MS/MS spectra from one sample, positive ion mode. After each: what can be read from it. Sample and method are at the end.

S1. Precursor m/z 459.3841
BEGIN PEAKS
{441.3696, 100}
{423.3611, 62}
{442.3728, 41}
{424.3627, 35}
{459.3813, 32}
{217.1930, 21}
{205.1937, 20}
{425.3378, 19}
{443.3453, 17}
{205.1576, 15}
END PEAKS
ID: Likely formula C30H50O3 ([M+H]+, ion C30H51O3+). (p = 0.99). Elutes at 11.9 min.
Peak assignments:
  459.3813 = C30H51O3+ (precursor)
  441.3696 = C30H49O2+ (H2O lost)
  425.3378 = C29H45O2+ (CH6O lost)
  423.3611 = C30H47O+ (2 H2O lost)
  217.1930 = C16H25+
  205.1937 = C15H25+
  205.1576 = C14H21O+

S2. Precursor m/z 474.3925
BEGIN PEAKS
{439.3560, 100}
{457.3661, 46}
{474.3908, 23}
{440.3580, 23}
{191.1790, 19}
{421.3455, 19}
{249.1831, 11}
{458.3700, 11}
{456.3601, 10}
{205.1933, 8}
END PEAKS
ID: Likely formula C30H48O3 ([M+NH4]+, ion C30H52NO3+). (p = 0.98). Elutes at 12.0 min.
Peak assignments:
  474.3908 = C30H52NO3+ (precursor)
  457.3661 = C30H49O3+ (NH3 lost)
  439.3560 = C30H47O2+ (H2O + NH3 lost)
  421.3455 = C30H45O+ (2 H2O + NH3 lost)
  249.1831 = C16H25O2+
  205.1933 = C15H25+

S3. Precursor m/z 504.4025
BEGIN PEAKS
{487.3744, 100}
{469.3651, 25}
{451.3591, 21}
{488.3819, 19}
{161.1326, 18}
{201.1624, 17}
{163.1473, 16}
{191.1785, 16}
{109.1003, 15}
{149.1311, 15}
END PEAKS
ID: Ion formula C31H54NO4+; adduct and structure open. (p = 0.97). Elutes at 12.1 min.
Peak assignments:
  488.3819 = C31H52O4+•
  487.3744 = C31H51O4+ (NH3 lost)
  469.3651 = C31H49O3+ (H2O + NH3 lost)
  201.1624 = C15H21+
  163.1473 = C12H19+
  109.1003 = C8H13+

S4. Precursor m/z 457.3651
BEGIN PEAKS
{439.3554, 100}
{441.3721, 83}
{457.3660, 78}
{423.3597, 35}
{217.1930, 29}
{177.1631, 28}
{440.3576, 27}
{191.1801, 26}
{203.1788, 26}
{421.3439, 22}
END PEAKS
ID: Ion formula C30H49O3+; adduct and structure open. (p = 1.00) Possibly an in-source product of S2. Elutes at 12.1 min.
Peak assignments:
  457.3660 = C30H49O3+ (precursor)
  439.3554 = C30H47O2+ (H2O lost)
  421.3439 = C30H45O+ (2 H2O lost)
  217.1930 = C16H25+
  203.1788 = C15H23+
  177.1631 = C13H21+

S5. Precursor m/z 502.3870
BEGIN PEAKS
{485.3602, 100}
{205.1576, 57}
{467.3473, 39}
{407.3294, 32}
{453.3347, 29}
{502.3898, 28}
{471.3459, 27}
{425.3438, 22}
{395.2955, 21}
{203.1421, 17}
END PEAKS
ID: Ion formula C31H52NO4+; adduct and structure open. Class: Prenol lipids. (p = 0.97). Elutes at 12.1 min.
Peak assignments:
  502.3898 = C31H52NO4+ (precursor)
  485.3602 = C31H49O4+ (NH3 lost)
  471.3459 = C30H47O4+ (CH5N lost)
  467.3473 = C31H47O3+ (H2O + NH3 lost)
  453.3347 = C30H45O3+ (CH7NO lost)
  407.3294 = C29H43O+ (C2H9NO3 lost)
  205.1576 = C14H21O+
  203.1421 = C14H19O+

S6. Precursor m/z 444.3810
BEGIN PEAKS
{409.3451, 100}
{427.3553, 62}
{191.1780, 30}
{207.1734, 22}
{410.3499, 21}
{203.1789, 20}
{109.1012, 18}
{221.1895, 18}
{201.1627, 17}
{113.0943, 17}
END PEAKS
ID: Likely formula C29H46O2 ([M+NH4]+, ion C29H50NO2+). (p = 0.96). Elutes at 12.1 min.
Peak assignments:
  427.3553 = C29H47O2+ (NH3 lost)
  409.3451 = C29H45O+ (H2O + NH3 lost)
  221.1895 = C15H25O+
  207.1734 = C14H23O+
  203.1789 = C15H23+
  201.1627 = C15H21+
  109.1012 = C8H13+

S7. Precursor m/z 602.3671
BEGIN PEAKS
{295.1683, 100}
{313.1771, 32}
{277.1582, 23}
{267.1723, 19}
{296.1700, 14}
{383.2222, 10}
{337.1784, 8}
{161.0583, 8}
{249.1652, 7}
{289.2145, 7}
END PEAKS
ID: Likely formula C34H48O8 ([M+NH4]+, ion C34H52NO8+). (p = 0.93). Elutes at 12.2 min.
Peak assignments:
  337.1784 = C22H25O3+
  313.1771 = C20H25O3+
  295.1683 = C20H23O2+
  289.2145 = C19H29O2+
  277.1582 = C20H21O+
  267.1723 = C19H23O+
  161.0583 = C10H9O2+

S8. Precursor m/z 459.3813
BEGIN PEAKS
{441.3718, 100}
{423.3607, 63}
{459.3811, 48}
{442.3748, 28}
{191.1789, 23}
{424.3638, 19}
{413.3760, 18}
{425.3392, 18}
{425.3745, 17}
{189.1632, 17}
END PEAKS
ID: Ion formula C30H51O3+; adduct and structure open. (p = 1.00). Elutes at 12.3 min.
Peak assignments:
  459.3811 = C30H51O3+ (precursor)
  441.3718 = C30H49O2+ (H2O lost)
  425.3392 = C29H45O2+ (CH6O lost)
  423.3607 = C30H47O+ (2 H2O lost)
  413.3760 = C29H49O+ (CH2O2 lost)
  189.1632 = C14H21+

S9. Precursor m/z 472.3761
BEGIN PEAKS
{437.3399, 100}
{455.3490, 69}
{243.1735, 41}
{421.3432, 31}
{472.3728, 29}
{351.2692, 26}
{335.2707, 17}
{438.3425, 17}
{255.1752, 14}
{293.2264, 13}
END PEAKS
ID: Likely formula C30H46O3 ([M+NH4]+, ion C30H50NO3+). (p = 0.96). Elutes at 12.4 min.
Peak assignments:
  472.3728 = C30H50NO3+ (precursor)
  455.3490 = C30H47O3+ (NH3 lost)
  437.3399 = C30H45O2+ (H2O + NH3 lost)
  243.1735 = C17H23O+

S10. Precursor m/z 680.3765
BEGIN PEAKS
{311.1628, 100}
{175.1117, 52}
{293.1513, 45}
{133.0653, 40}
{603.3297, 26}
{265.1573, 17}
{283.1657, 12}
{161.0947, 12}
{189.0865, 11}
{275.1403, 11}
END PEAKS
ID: Likely formula C39H50O9 ([M+NH4]+, ion C39H54NO9+). Class: Prenol lipids. (p = 0.96). Elutes at 12.4 min.
Peak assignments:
  603.3297 = C37H47O7+ (C2H7NO2 lost)
  311.1628 = C20H23O3+
  293.1513 = C20H21O2+
  275.1403 = C20H19O+
  265.1573 = C19H21O+
  161.0947 = C11H13O+

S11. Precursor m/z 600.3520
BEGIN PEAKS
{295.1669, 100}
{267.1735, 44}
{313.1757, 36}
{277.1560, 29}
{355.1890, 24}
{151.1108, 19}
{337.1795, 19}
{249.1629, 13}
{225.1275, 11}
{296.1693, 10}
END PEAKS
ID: Likely formula C34H46O8 ([M+NH4]+, ion C34H50NO8+). Class: Prenol lipids. (p = 0.98). Elutes at 12.4 min.
Peak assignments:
  355.1890 = C22H27O4+
  295.1669 = C20H23O2+
  277.1560 = C20H21O+
  267.1735 = C19H23O+
  249.1629 = C19H21+
  151.1108 = C10H15O+

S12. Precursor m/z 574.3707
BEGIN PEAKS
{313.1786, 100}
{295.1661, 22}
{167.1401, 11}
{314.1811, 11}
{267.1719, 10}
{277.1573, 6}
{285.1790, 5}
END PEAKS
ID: Likely formula C33H48O7 ([M+NH4]+, ion C33H52NO7+). (p = 0.91). Elutes at 12.4 min.
Peak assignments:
  313.1786 = C20H25O3+
  295.1661 = C20H23O2+
  277.1573 = C20H21O+
  267.1719 = C19H23O+

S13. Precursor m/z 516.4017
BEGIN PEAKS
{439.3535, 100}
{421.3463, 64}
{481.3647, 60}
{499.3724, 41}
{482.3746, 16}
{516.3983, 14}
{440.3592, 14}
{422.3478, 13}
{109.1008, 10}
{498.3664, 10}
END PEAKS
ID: Likely formula C32H50O4 ([M+NH4]+, ion C32H54NO4+). (p = 0.95). Elutes at 12.5 min.
Peak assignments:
  516.3983 = C32H54NO4+ (precursor)
  481.3647 = C32H49O3+ (H2O + NH3 lost)
  439.3535 = C30H47O2+ (C2H7NO2 lost)
  109.1008 = C8H13+

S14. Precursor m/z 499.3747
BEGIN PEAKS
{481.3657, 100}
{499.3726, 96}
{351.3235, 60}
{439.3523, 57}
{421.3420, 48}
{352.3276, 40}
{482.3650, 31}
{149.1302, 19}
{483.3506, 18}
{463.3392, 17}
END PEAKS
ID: Ion formula C32H51O4+; adduct and structure open. (p = 0.96). Elutes at 12.5 min.
Peak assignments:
  499.3726 = C32H51O4+ (precursor)
  481.3657 = C32H49O3+ (H2O lost)
  439.3523 = C30H47O2+ (C2H4O2 lost)
  421.3420 = C30H45O+ (C2H6O3 lost)
  351.3235 = C23H43O2+ (C9H8O2 lost)

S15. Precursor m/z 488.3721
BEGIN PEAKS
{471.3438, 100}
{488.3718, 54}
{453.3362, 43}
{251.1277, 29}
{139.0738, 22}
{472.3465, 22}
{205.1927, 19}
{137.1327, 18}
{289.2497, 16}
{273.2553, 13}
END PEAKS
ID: Ion formula C30H50NO4+; adduct and structure open. (p = 0.98). Elutes at 12.5 min.
Peak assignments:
  488.3718 = C30H50NO4+ (precursor)
  471.3438 = C30H47O4+ (NH3 lost)
  289.2497 = C20H33O+ (C10H17NO3 lost)
  273.2553 = C20H33+
  251.1277 = C17H17NO+•
  205.1927 = C15H25+
  139.0738 = C8H11O2+

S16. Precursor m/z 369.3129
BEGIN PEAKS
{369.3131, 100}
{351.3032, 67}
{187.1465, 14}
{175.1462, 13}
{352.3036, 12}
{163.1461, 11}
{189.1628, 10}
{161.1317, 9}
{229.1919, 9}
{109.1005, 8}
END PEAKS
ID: Ion formula C26H41O+; adduct and structure open. (p = 1.00). Elutes at 12.5 min.
Peak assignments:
  369.3131 = C26H41O+ (precursor)
  351.3032 = C26H39+ (H2O lost)
  189.1628 = C14H21+ (C12H20O lost)
  187.1465 = C14H19+ (C12H22O lost)
  175.1462 = C13H19+ (C13H22O lost)
  163.1461 = C12H19+
  161.1317 = C12H17+
  109.1005 = C8H13+

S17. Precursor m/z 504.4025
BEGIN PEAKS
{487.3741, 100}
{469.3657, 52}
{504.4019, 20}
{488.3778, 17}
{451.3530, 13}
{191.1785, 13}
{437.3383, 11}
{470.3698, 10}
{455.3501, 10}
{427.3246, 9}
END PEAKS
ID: Likely formula C31H50O4 ([M+NH4]+, ion C31H54NO4+). (p = 0.96). Elutes at 12.6 min.
Peak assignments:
  504.4019 = C31H54NO4+ (precursor)
  487.3741 = C31H51O4+ (NH3 lost)
  469.3657 = C31H49O3+ (H2O + NH3 lost)
  455.3501 = C30H47O3+ (CH7NO lost)
  451.3530 = C31H47O2+ (2 H2O + NH3 lost)
  437.3383 = C30H45O2+ (CH9NO2 lost)

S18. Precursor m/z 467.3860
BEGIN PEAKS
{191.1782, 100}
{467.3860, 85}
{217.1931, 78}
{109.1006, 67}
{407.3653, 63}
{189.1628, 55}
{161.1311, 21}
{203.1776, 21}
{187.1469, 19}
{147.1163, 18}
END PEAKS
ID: Ion formula C32H51O2+; adduct and structure open. Class: Prenol lipids. (p = 1.00). Elutes at 12.6 min.
Peak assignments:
  467.3860 = C32H51O2+ (precursor)
  407.3653 = C30H47+ (C2H4O2 lost)
  217.1931 = C16H25+
  203.1776 = C15H23+
  189.1628 = C14H21+
  187.1469 = C14H19+
  161.1311 = C12H17+
  147.1163 = C11H15+
  109.1006 = C8H13+

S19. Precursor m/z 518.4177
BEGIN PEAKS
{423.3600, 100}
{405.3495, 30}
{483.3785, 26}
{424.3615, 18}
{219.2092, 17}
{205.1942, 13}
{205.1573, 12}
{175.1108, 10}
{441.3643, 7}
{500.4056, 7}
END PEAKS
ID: Likely formula C32H52O4 ([M+NH4]+, ion C32H56NO4+). Class: Prenol lipids. (p = 0.99). Elutes at 12.6 min.
Peak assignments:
  500.4056 = C32H54NO3+ (H2O lost)
  483.3785 = C32H51O3+ (H2O + NH3 lost)
  423.3600 = C30H47O+ (C2H9NO3 lost)
  405.3495 = C30H45+ (C2H11NO4 lost)
  219.2092 = C16H27+
  205.1942 = C15H25+
  205.1573 = C14H21O+
  175.1108 = C12H15O+

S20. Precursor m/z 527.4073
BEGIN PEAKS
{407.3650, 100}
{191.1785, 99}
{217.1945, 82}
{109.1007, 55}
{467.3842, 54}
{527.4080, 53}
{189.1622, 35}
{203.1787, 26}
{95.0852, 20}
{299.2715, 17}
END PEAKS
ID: Ion formula C34H55O4+; adduct and structure open. Class: Prenol lipids. (p = 1.00). Elutes at 12.6 min.
Peak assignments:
  527.4080 = C34H55O4+ (precursor)
  467.3842 = C32H51O2+ (C2H4O2 lost)
  407.3650 = C30H47+ (C4H8O4 lost)
  299.2715 = C22H35+
  217.1945 = C16H25+
  203.1787 = C15H23+
  189.1622 = C14H21+
  109.1007 = C8H13+
  95.0852 = C7H11+

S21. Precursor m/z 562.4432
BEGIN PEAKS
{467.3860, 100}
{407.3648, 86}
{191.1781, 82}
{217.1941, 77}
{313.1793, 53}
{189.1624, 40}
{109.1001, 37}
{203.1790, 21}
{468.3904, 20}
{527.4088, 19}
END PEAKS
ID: Likely formula C34H56O5 ([M+NH4]+, ion C34H60NO5+). Class: Prenol lipids. (p = 0.97). Elutes at 12.7 min.
Peak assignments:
  467.3860 = C32H51O2+ (C2H9NO3 lost)
  217.1941 = C16H25+
  203.1790 = C15H23+
  189.1624 = C14H21+
  109.1001 = C8H13+

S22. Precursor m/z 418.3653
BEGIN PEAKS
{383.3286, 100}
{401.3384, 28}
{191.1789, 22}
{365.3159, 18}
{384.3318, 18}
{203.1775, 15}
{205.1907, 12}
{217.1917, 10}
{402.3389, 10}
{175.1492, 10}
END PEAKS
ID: Likely formula C27H44O2 ([M+NH4]+, ion C27H48NO2+). (p = 0.97). Elutes at 12.8 min.
Peak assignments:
  401.3384 = C27H45O2+ (NH3 lost)
  383.3286 = C27H43O+ (H2O + NH3 lost)
  203.1775 = C15H23+

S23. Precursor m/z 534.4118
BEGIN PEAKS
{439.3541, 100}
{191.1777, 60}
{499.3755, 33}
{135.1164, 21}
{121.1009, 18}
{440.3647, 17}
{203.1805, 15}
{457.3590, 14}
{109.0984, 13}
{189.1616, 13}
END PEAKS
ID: Likely formula C32H52O5 ([M+NH4]+, ion C32H56NO5+). Class: Prenol lipids. (p = 0.97). Elutes at 12.8 min.
Peak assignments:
  499.3755 = C32H51O4+ (H2O + NH3 lost)
  439.3541 = C30H47O2+ (C2H9NO3 lost)
  189.1616 = C14H21+
  135.1164 = C10H15+

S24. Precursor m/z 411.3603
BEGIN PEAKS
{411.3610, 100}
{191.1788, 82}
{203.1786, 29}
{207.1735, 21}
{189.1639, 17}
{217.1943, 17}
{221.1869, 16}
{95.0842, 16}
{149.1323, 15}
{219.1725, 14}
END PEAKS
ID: Ion formula C29H47O+; adduct and structure open. Class: Prenol lipids. (p = 1.00). Elutes at 12.9 min.
Peak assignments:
  411.3610 = C29H47O+ (precursor)
  219.1725 = C15H23O+ (C14H24 lost)
  217.1943 = C16H25+ (C13H22O lost)
  207.1735 = C14H23O+
  203.1786 = C15H23+
  95.0842 = C7H11+

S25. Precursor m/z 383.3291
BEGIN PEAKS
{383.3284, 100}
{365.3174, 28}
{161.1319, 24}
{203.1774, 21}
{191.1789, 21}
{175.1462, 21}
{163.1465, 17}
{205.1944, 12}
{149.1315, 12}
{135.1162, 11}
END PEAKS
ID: Ion formula C27H43O+; adduct and structure open. (p = 0.99). Elutes at 13.0 min.
Peak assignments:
  383.3284 = C27H43O+ (precursor)
  365.3174 = C27H41+ (H2O lost)
  205.1944 = C15H25+ (C12H18O lost)
  203.1774 = C15H23+ (C12H20O lost)
  175.1462 = C13H19+
  163.1465 = C12H19+
  161.1319 = C12H17+
  135.1162 = C10H15+

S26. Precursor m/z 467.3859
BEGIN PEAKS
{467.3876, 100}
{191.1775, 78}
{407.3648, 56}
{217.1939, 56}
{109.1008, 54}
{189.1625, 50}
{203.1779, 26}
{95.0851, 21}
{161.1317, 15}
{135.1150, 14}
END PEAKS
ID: Ion formula C32H51O2+; adduct and structure open. (p = 1.00). Elutes at 13.0 min.
Peak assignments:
  467.3876 = C32H51O2+ (precursor)
  407.3648 = C30H47+ (C2H4O2 lost)
  217.1939 = C16H25+
  203.1779 = C15H23+
  189.1625 = C14H21+
  161.1317 = C12H17+
  135.1150 = C10H15+
  109.1008 = C8H13+
  95.0851 = C7H11+

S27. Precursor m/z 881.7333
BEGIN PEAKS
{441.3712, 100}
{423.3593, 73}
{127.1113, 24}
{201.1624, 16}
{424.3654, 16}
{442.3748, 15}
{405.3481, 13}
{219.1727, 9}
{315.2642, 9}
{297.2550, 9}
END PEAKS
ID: Ion formula C60H97O4+; adduct and structure open. (p = 0.95). Elutes at 13.2 min.
Peak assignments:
  441.3712 = C30H49O2+
  423.3593 = C30H47O+
  405.3481 = C30H45+
  297.2550 = C22H33+
  219.1727 = C15H23O+
  201.1624 = C15H21+
  127.1113 = C8H15O+

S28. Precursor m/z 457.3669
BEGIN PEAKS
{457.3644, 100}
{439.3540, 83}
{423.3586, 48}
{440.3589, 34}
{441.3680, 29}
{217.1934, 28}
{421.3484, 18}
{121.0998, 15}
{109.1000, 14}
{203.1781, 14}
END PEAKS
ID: Ion formula C30H49O3+; adduct and structure open. (p = 1.00). Elutes at 13.2 min.
Peak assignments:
  457.3644 = C30H49O3+ (precursor)
  439.3540 = C30H47O2+ (H2O lost)
  217.1934 = C16H25+
  203.1781 = C15H23+
  109.1000 = C8H13+

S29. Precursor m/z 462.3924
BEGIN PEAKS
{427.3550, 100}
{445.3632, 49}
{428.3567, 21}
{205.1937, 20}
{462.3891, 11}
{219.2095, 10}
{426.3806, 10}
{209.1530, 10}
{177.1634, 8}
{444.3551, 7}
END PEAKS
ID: The ion is best explained as C29H52NO3+. Elutes at 13.2 min.
Peak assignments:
  462.3891 = C29H52NO3+ (precursor)
  445.3632 = C29H49O3+ (NH3 lost)
  427.3550 = C29H47O2+ (H2O + NH3 lost)
  219.2095 = C16H27+
  209.1530 = C13H21O2+
  205.1937 = C15H25+
  177.1634 = C13H21+

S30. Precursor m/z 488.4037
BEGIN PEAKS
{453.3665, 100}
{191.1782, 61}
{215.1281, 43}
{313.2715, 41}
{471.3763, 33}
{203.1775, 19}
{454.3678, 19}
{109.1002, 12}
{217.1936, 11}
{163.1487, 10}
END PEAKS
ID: Level 4: C26H54N3O5+. Elutes at 13.3 min.
Peak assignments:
  471.3763 = C26H51N2O5+ (NH3 lost)
  453.3665 = C26H49N2O4+ (H2O + NH3 lost)
  313.2715 = C19H37O3+ (C7H17N3O2 lost)
  217.1936 = C16H25+
  215.1281 = C14H17NO+•
  203.1775 = C15H23+
  109.1002 = C8H13+

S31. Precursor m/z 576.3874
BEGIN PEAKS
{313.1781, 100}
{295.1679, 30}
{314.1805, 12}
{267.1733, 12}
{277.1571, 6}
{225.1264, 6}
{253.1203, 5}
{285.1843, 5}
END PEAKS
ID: Likely formula C33H50O7 ([M+NH4]+, ion C33H54NO7+). Class: Prenol lipids. (p = 0.96). Elutes at 13.3 min.
Peak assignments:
  313.1781 = C20H25O3+
  295.1679 = C20H23O2+
  285.1843 = C19H25O2+
  277.1571 = C20H21O+
  267.1733 = C19H23O+
  253.1203 = C17H17O2+
  225.1264 = C16H17O+

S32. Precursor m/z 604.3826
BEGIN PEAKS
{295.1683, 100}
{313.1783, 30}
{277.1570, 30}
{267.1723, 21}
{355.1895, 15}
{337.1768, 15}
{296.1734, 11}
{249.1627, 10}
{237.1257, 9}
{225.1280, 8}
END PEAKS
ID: Likely formula C34H50O8 ([M+NH4]+, ion C34H54NO8+). Class: Prenol lipids. (p = 0.99). Elutes at 13.5 min.
Structure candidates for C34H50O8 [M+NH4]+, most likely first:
  CCCCCCCCCC(=O)OC1C(C)C2(O)C3C=C(C)C(=O)C3CC(COC(C)=O)=CC2C2C(C)(C)C12OC(C)=O (15%)
  C=CC(=C)CCC1(C)C(C)CC(OC(=O)CCCCCCCCC)C23C(=CC(=O)CC12)C(OC(C)=O)OC3OC(C)=O (9%)
  something else (76%)
Peak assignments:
  355.1895 = C22H27O4+
  313.1783 = C20H25O3+
  295.1683 = C20H23O2+
  277.1570 = C20H21O+
  267.1723 = C19H23O+
  249.1627 = C19H21+
  237.1257 = C17H17O+

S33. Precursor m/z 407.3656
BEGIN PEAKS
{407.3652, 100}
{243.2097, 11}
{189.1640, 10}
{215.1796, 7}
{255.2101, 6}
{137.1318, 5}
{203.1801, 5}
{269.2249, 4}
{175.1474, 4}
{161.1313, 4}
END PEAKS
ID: Ion formula C30H47+; adduct and structure open. (p = 0.97). Elutes at 13.6 min.
Peak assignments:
  407.3652 = C30H47+ (precursor)
  269.2249 = C20H29+ (C10H18 lost)
  255.2101 = C19H27+ (C11H20 lost)
  243.2097 = C18H27+ (C12H20 lost)
  175.1474 = C13H19+
  161.1313 = C12H17+
  137.1318 = C10H17+

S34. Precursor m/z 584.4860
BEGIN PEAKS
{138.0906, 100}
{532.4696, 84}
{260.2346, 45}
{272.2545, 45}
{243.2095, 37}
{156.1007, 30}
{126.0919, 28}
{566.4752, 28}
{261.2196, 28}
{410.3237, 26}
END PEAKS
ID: Likely formula C34H65NO6 ([M+H]+, ion C34H66NO6+). (p = 0.90). Elutes at 13.7 min.
Peak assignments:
  566.4752 = C34H64NO5+ (H2O lost)
  410.3237 = C24H44NO4+ (C10H22O2 lost)
  261.2196 = C18H29O+
  260.2346 = C18H30N+
  243.2095 = C18H27+
  156.1007 = C8H14NO2+
  138.0906 = C8H12NO+

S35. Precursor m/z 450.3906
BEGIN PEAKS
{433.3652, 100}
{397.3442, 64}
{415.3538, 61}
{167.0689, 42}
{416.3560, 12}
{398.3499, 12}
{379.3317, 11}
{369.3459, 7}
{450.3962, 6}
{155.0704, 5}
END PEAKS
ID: Likely formula C28H48O3 ([M+NH4]+, ion C28H52NO3+). (p = 0.96). Elutes at 13.7 min.
Peak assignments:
  450.3962 = C28H52NO3+ (precursor)
  433.3652 = C28H49O3+ (NH3 lost)
  415.3538 = C28H47O2+ (H2O + NH3 lost)
  397.3442 = C28H45O+ (2 H2O + NH3 lost)
  379.3317 = C28H43+ (H9NO3 lost)
  167.0689 = C9H11O3+

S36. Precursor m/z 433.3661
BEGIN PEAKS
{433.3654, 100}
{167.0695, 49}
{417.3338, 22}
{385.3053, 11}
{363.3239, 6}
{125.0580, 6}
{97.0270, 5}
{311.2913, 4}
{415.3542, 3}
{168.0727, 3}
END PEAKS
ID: Tentative composition C28H49O3+. (p = 0.55). Elutes at 13.7 min.
Peak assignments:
  433.3654 = C28H49O3+ (precursor)
  417.3338 = C27H45O3+ (CH4 lost)
  415.3542 = C28H47O2+ (H2O lost)
  363.3239 = C24H43O2+ (C4H6O lost)
  311.2913 = C20H39O2+ (C8H10O lost)
  167.0695 = C9H11O3+
  125.0580 = C7H9O2+
  97.0270 = C5H5O2+

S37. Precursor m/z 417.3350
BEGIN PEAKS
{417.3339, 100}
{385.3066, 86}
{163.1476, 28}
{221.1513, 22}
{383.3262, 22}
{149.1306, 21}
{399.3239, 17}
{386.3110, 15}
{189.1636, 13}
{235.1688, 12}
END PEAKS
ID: Ion formula C27H45O3+; adduct and structure open. (p = 0.99). Elutes at 13.7 min.
Structure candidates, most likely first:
  CCC1C(O)C2C3CCC(C(C)CCC(=O)O)C3(C)CCC2C2(C)CCC(OC)CC12 as [M+H-H2O]+ (20%)
  Secalciferol, C=C1CCC(O)CC1=CC=C1CCCC2(C)C1CCC2C(C)CCC(O)C(C)(C)O as [M+H]+ (5%)
  something else (75%)
Peak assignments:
  417.3339 = C27H45O3+ (precursor)
  399.3239 = C27H43O2+ (H2O lost)
  385.3066 = C26H41O2+ (CH4O lost)
  235.1688 = C15H23O2+ (C12H22O lost)
  221.1513 = C14H21O2+ (C13H24O lost)
  163.1476 = C12H19+

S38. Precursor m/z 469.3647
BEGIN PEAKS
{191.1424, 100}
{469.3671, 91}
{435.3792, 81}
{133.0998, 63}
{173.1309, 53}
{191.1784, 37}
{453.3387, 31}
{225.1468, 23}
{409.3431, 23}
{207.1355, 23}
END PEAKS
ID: Ion formula C31H49O3+; adduct and structure open. (p = 0.96). Elutes at 13.8 min.
Structure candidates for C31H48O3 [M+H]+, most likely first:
  COC(=O)C12CCC(C)(C)CC1=C1CCC3C4(C)CCC(=O)C(C)(C)C4CCC3(C)C1(C)CC2 (18%)
  methyl betulonate, C=C(C)C1CCC2(C(=O)OC)CCC3(C)C(CCC4C5(C)CCC(=O)C(C)(C)C5CCC43C)C12 (7%)
  something else (75%)
Peak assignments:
  469.3671 = C31H49O3+ (precursor)
  409.3431 = C29H45O+ (C2H4O2 lost)
  225.1468 = C13H21O3+
  191.1424 = C13H19O+
  173.1309 = C13H17+
  133.0998 = C10H13+

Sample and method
Source: Euphorbia abdelkuri
Acquired on: maXis
Setting: botanical garden greenhouse
Method: LC-MS/MS reverse phase C18, ESI positive, qTOF maXis II
Extract: ethyl acetate then acetonitrile
Material: whole plant, pooled specimens
Data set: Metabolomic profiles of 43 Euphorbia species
